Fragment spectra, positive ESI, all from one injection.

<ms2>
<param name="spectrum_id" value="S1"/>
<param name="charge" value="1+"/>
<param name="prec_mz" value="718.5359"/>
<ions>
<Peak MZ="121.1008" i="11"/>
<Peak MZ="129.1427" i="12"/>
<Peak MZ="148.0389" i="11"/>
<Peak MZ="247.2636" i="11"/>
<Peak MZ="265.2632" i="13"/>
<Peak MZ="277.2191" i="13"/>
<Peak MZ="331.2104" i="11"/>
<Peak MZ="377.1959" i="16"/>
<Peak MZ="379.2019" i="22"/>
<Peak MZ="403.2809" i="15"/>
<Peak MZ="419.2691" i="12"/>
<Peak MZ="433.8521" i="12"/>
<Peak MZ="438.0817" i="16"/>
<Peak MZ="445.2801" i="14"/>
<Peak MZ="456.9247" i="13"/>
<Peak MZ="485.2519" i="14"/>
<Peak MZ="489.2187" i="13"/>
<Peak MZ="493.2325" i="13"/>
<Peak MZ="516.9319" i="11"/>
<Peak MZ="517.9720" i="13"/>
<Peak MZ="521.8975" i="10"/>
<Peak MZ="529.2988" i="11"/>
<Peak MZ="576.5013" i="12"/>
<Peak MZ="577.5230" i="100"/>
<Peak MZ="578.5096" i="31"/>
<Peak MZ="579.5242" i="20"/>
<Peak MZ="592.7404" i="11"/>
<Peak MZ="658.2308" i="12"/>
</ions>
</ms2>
Fragments are those of a phosphatidylethanolamine. Mass fits PE 34:1, C39H76NO8P, as [M+H]+. Only the total of carbons and double bonds is known. Eluted at 428 s.
Annotated peaks: 121.1008 C9H13+; 148.0389 C8H6NO2+; 578.5096 C36H68NO4+ (loss of C3H9O4P)

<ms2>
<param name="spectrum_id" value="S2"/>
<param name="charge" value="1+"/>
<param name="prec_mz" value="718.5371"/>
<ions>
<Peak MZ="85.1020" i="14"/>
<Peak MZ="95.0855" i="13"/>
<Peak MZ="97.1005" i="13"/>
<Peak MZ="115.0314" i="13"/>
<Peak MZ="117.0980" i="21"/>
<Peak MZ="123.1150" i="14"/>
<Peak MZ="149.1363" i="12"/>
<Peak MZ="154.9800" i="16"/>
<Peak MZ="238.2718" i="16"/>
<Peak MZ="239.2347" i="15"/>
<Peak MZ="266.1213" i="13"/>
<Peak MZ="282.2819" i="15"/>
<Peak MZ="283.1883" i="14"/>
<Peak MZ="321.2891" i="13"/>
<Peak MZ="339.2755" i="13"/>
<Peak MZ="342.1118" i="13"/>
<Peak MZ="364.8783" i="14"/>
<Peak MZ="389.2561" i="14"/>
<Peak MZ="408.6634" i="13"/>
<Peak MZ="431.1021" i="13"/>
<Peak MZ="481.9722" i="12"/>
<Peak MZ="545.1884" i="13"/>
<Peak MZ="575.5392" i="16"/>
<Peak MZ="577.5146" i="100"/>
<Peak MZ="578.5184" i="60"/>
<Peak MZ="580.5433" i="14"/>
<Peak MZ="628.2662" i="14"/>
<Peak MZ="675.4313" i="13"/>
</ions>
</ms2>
phosphatidylethanolamine; PE 34:1; C39H76NO8P; [M+H]+. Sum composition; the individual chains are not resolved. Eluted at 451 s.
Annotated peaks: 85.1020 C6H13+; 95.0855 C7H11+; 97.1005 C7H13+; 239.2347 C16H31O+; 283.1883 C16H27O4+; 575.5392 C38H71O3+ (loss of CH6NO5P); 577.5146 C37H69O4+ (loss of C2H8NO4P)

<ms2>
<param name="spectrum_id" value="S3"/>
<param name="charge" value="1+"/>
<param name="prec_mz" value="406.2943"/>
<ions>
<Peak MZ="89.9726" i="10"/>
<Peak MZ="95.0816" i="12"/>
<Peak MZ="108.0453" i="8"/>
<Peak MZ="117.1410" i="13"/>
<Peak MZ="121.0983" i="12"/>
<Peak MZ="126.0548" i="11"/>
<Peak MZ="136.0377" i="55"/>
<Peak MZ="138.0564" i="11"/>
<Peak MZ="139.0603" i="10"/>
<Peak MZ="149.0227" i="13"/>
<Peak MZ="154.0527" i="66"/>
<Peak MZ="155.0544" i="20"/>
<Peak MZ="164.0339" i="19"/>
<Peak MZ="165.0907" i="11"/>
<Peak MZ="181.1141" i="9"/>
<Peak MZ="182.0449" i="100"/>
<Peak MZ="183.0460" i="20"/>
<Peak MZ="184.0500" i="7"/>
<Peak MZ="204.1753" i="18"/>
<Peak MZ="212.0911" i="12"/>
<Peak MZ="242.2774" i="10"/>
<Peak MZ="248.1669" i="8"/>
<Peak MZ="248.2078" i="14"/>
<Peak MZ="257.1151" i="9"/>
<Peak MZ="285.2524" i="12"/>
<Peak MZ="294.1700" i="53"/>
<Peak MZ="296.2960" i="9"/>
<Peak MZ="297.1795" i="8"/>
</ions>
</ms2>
Composition C24H40NO4+; not identified further. Eluted at 588 s.
Annotated peaks: 108.0453 C6H6NO+; 126.0548 C6H8NO2+; 136.0377 C7H6NO2+; 149.0227 C8H5O3+; 164.0339 C8H6NO3+; 165.0907 C10H13O2+; 182.0449 C8H8NO4+; 204.1753 C14H22N+; 212.0911 C10H14NO4+ (loss of C14H26); 294.1700 C16H24NO4+ (loss of C8H16)

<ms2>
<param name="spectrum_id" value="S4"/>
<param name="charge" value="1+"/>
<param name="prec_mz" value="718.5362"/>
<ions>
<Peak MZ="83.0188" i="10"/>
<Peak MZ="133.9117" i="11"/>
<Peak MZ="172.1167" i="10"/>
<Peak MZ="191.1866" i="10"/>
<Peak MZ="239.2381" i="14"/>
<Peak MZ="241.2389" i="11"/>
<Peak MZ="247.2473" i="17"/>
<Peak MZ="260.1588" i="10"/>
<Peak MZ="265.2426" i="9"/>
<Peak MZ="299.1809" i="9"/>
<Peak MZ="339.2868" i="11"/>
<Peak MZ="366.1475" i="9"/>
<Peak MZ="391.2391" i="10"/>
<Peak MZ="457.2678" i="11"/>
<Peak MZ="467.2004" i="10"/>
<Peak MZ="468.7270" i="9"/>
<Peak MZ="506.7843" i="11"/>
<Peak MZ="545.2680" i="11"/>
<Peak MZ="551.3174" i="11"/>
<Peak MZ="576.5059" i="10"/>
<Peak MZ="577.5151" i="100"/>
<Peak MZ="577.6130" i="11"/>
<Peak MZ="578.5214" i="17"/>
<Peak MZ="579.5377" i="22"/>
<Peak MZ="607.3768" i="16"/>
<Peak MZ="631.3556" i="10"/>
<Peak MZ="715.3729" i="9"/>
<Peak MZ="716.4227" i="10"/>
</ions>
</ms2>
phosphatidylethanolamine; PE 34:1; C39H76NO8P; [M+H]+. Only the total of carbons and double bonds is known. Eluted at 499 s.
Annotated peaks: 239.2381 C16H31O+; 299.1809 C23H23+; 339.2868 C21H39O3+; 576.5059 C33H71NO4P+ (loss of C6H6O4); 577.5151 C37H69O4+ (loss of C2H8NO4P); 579.5377 C37H71O4+ (loss of C2H6NO4P)

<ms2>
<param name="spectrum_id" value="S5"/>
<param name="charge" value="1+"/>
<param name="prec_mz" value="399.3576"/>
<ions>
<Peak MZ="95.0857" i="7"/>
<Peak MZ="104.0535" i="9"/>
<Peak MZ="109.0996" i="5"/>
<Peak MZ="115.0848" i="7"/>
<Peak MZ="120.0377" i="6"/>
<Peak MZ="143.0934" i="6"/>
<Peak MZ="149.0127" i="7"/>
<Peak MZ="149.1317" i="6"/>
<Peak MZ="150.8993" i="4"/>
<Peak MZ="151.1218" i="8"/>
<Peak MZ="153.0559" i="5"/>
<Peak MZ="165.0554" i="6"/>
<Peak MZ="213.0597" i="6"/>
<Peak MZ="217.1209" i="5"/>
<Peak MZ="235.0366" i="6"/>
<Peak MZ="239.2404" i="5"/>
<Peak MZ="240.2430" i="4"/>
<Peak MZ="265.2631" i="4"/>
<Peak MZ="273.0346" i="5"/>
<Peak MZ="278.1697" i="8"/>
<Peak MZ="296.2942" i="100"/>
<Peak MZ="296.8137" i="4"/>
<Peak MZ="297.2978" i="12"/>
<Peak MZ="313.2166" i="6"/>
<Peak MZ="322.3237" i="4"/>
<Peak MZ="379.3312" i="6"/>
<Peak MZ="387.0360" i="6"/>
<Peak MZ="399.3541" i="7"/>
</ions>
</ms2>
C23H47N2O3+; most likely C23H46N2O3 as [M+H]+. No structure assigned. Class: Carboxylic acids and derivatives. Eluted at 403 s.
Annotated peaks: 95.0857 C7H11+; 109.0996 C8H13+; 115.0848 C5H11N2O+; 149.1317 C11H17+; 151.1218 C9H15N2+; 265.2631 C17H33N2+ (loss of C6H14O3); 296.2942 C19H38NO+ (loss of C4H9NO2); 399.3541 C23H47N2O3+ precursor
Structure candidates for C23H46N2O3 [M+H]+, most likely first: pendecamaine, CCCCCCCCCCCCCCCC(=O)NCCC[N+](C)(C)CC(=O)[O-]: 50%; none of these: 50%

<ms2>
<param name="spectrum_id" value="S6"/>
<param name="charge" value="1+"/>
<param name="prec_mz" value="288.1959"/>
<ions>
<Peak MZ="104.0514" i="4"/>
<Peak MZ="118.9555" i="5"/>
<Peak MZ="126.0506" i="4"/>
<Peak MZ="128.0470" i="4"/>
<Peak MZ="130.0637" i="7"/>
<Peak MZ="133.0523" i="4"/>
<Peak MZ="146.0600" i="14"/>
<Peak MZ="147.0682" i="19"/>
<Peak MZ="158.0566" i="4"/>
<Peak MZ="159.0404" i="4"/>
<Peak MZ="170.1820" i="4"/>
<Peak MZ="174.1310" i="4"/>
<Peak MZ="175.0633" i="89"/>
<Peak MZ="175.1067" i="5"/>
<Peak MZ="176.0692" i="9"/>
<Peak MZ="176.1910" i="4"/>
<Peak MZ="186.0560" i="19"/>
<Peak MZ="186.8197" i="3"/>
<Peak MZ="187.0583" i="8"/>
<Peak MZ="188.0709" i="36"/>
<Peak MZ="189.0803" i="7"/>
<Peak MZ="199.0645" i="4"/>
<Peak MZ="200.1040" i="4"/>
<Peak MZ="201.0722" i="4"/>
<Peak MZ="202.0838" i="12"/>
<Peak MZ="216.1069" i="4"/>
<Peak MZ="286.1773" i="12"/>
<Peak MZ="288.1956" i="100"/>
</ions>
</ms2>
Composition C18H26NO2+; not identified further. Class: Quinolines and derivatives. Eluted at 596 s.
Annotated peaks: 130.0637 C9H8N+ (loss of C9H18O2); 146.0600 C9H8NO+ (loss of C9H18O); 188.0709 C11H10NO2+ (loss of C7H16); 288.1956 C18H26NO2+ precursor

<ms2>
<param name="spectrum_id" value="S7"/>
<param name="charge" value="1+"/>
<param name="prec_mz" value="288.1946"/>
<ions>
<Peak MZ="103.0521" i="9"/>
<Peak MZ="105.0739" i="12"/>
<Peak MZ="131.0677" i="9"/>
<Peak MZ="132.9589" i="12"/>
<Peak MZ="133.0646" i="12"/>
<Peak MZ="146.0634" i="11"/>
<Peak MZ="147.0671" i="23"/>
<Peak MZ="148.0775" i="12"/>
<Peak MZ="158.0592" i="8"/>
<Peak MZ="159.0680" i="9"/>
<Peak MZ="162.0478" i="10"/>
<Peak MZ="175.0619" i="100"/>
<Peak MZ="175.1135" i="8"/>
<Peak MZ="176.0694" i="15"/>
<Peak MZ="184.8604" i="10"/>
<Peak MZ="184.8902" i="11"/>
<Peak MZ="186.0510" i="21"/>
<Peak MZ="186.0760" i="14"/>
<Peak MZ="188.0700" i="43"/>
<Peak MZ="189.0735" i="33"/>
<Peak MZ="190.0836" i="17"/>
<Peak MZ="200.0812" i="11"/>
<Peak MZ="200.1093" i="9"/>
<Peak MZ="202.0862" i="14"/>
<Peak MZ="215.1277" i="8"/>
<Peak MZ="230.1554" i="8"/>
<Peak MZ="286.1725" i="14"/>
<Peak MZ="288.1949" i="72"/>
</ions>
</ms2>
Composition C18H26NO2+; not identified further. Eluted at 534 s.
Annotated peaks: 133.0646 C9H9O+ (loss of C9H17NO); 158.0592 C10H8NO+ (loss of C8H18O); 176.0694 C10H10NO2+ (loss of C8H16); 188.0700 C11H10NO2+ (loss of C7H16); 202.0862 C12H12NO2+ (loss of C6H14); 288.1949 C18H26NO2+ precursor

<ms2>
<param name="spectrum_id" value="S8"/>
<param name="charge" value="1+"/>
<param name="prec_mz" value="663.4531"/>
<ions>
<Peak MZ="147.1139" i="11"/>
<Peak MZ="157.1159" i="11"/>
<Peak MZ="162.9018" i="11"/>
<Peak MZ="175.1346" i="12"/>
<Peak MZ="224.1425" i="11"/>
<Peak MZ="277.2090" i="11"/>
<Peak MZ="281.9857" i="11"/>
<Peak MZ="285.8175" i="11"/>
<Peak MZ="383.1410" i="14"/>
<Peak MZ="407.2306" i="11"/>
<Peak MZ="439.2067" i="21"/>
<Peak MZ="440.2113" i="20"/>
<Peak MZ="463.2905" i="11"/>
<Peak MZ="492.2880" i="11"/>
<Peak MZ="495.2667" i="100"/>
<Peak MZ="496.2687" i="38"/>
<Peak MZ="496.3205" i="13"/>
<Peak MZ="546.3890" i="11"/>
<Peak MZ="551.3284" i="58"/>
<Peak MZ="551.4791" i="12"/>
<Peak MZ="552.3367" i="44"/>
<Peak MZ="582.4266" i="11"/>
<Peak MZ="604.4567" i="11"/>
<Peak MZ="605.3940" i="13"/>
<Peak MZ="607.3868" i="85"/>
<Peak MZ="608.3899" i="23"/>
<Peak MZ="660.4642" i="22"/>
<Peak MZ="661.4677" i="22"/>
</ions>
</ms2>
C42H64O4P+; most likely C42H63O4P as [M+H]+. No structure assigned. Class: Organic phosphoric acids and derivatives. Eluted at 574 s.
Annotated peaks: 383.1410 C22H24O4P+; 407.2306 C23H36O4P+; 495.2667 C30H40O4P+ (loss of C12H24); 551.3284 C34H48O4P+ (loss of C8H16); 607.3868 C38H56O4P+ (loss of C4H8)
Structure candidates for C42H63O4P [M+H]+, most likely first: Tris(2,4-di-tert-butylphenyl)phosphate, CC(C)(C)c1ccc(OP(=O)(Oc2ccc(C(C)(C)C)cc2C(C)(C)C)Oc2ccc(C(C)(C)C)cc2C(C)(C)C)c(C(C)(C)C)c1: 34%; tris(2,6-ditert-butylphenyl) phosphate, CC(C)(C)c1cccc(C(C)(C)C)c1OP(=O)(Oc1c(C(C)(C)C)cccc1C(C)(C)C)Oc1c(C(C)(C)C)cccc1C(C)(C)C: 4%; CC(C)(C)c1cc(OP(=O)(Oc2ccc(C(C)(C)C)cc2C(C)(C)C)Oc2ccc(C(C)(C)C)cc2C(C)(C)C)cc(C(C)(C)C)c1: 4%; tris(2,5-ditert-butylphenyl) phosphate, CC(C)(C)c1ccc(C(C)(C)C)c(OP(=O)(Oc2cc(C(C)(C)C)ccc2C(C)(C)C)Oc2cc(C(C)(C)C)ccc2C(C)(C)C)c1: 4%; none of these: 54%

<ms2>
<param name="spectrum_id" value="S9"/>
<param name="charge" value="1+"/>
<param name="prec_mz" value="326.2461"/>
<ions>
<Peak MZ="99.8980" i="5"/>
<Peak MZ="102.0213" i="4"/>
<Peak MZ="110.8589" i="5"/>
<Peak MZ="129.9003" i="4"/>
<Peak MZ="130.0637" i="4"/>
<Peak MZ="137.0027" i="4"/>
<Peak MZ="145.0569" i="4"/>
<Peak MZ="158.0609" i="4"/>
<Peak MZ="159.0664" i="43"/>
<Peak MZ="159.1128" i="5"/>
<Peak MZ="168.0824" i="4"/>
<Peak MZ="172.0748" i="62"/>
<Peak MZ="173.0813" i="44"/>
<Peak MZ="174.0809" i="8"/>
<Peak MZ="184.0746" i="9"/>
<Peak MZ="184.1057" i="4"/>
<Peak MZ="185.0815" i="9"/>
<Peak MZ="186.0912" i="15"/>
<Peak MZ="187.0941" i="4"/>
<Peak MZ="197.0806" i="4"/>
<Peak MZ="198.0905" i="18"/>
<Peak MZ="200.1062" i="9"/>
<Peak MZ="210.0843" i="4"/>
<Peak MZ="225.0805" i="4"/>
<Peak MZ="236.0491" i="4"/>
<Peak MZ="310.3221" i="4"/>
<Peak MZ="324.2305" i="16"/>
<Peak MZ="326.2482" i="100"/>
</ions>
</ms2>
C22H32NO+; most likely C22H31NO as [M+H]+. No structure assigned. Class: Quinolines and derivatives. Eluted at 436 s.
Annotated peaks: 130.0637 C9H8N+ (loss of C13H24O); 172.0748 C11H10NO+ (loss of C11H22); 184.0746 C12H10NO+ (loss of C10H22); 186.0912 C12H12NO+ (loss of C10H20); 198.0905 C13H12NO+ (loss of C9H20); 200.1062 C13H14NO+ (loss of C9H18); 326.2482 C22H32NO+ precursor
Structure candidates for C22H31NO [M+H]+, most likely first: 2-[(E)-tridec-4-enyl]-1H-quinolin-4-one, CCCCCCCCC=CCCCc1cc(=O)c2ccccc2[nH]1: 30%; none of these: 70%

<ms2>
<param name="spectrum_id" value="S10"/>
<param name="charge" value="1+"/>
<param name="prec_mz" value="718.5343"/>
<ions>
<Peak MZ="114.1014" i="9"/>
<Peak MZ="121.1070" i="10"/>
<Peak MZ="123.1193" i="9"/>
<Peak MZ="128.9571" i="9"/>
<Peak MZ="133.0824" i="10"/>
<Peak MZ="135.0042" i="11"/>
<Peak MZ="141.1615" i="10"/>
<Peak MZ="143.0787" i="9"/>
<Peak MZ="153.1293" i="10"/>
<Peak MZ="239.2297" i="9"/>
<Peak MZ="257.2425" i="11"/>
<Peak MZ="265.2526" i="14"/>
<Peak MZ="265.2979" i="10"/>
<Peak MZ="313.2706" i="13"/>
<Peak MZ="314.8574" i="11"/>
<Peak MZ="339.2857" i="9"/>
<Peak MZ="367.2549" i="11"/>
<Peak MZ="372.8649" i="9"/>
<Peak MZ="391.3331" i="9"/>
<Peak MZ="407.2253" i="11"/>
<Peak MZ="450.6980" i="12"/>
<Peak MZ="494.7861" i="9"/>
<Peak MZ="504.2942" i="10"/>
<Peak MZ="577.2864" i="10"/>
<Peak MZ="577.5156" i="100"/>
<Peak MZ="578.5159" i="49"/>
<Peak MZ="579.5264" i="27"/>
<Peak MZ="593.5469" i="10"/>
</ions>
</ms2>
phosphatidylethanolamine; PE 34:1; C39H76NO8P; [M+H]+. Only the total of carbons and double bonds is known. Eluted at 497 s.
Annotated peaks: 265.2526 C18H33O+; 313.2706 C19H37O3+; 339.2857 C21H39O3+; 577.5156 C37H69O4+ (loss of C2H8NO4P); 593.5469 C38H73O4+ (loss of CH4NO4P)

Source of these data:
Source: Pseudomonas aeruginosa
Mass spectrometer: maXis
Preparation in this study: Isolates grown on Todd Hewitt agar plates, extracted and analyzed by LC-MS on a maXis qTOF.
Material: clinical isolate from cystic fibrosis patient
Medium: Todd Hewitt agar
Dataset: CF Strains Todd Hewitt Agar
